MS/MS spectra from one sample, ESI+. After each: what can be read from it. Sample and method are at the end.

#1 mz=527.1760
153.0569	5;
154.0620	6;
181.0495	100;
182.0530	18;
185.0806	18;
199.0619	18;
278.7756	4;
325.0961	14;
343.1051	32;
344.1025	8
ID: Ion C24H31O13+, likely [M+H]+ of C24H30O13; structure open. Confidence 0.94. RT 3.4 min.
Assigned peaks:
- m/z 343.1051 C15H19O9+
- m/z 185.0806 C9H13O4+
- m/z 181.0495 C9H9O4+
Ranked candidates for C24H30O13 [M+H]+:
- COc1cc(C(=O)OCC2OC(Oc3cc(OC)c(OC)c(OC)c3)C(O)C(O)C2O)cc(OC)c1O, p=0.29
- something else, p=0.71

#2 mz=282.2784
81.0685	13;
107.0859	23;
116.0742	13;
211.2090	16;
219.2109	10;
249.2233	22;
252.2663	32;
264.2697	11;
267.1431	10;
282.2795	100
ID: Ion formula C18H36NO+; adduct and structure open. Confidence 0.98. RT 5.6 min.
Assigned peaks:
- m/z 282.2795 precursor
- m/z 264.2697 C18H34N+ (H2O lost)
- m/z 252.2663 C17H34N+ (CH2O lost)
- m/z 219.2109 C16H27+ (C2H9NO lost)
- m/z 107.0859 C8H11+
- m/z 81.0685 C6H9+

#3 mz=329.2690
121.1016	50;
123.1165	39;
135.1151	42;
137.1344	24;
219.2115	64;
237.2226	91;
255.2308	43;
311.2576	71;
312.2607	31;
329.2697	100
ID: Ion formula C19H37O4+; adduct and structure open. Confidence 1.00. RT 6.9 min.
Assigned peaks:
- m/z 329.2697 precursor
- m/z 311.2576 C19H35O3+ (H2O lost)
- m/z 255.2308 C16H31O2+ (C3H6O2 lost)
- m/z 237.2226 C16H29O+ (C3H8O3 lost)
- m/z 219.2115 C16H27+
- m/z 123.1165 C9H15+
- m/z 121.1016 C9H13+

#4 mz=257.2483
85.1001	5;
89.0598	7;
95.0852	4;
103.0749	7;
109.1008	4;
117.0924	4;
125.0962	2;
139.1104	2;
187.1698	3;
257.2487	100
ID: Ion formula C16H33O2+; adduct and structure open. Likely class: Fatty Acyls. Confidence 0.99. RT 7.9 min.
Assigned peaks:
- m/z 257.2487 precursor
- m/z 187.1698 C11H23O2+ (C5H10 lost)
- m/z 139.1104 C9H15O+
- m/z 125.0962 C8H13O+
- m/z 117.0924 C6H13O2+
- m/z 109.1008 C8H13+
- m/z 103.0749 C5H11O2+
- m/z 95.0852 C7H11+
- m/z 85.1001 C6H13+
Ranked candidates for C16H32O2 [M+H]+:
- Methyl pentadecanoate, CCCCCCCCCCCCCCC(=O)OC, p=0.19
- Tetradecyl acetate, CCCCCCCCCCCCCCOC(C)=O, p=0.04
- Palmitic acid, CCCCCCCCCCCCCCCC(=O)O, p=0.03
- something else, p=0.74

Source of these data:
Organism: Homo sapiens
Instrument: maXis
Sample: material: skin swab, Face; method: C18 positive ESI, maXis Q-TOF; time: week 9; clinical group: healthy; treatment: personal products resumed
Project: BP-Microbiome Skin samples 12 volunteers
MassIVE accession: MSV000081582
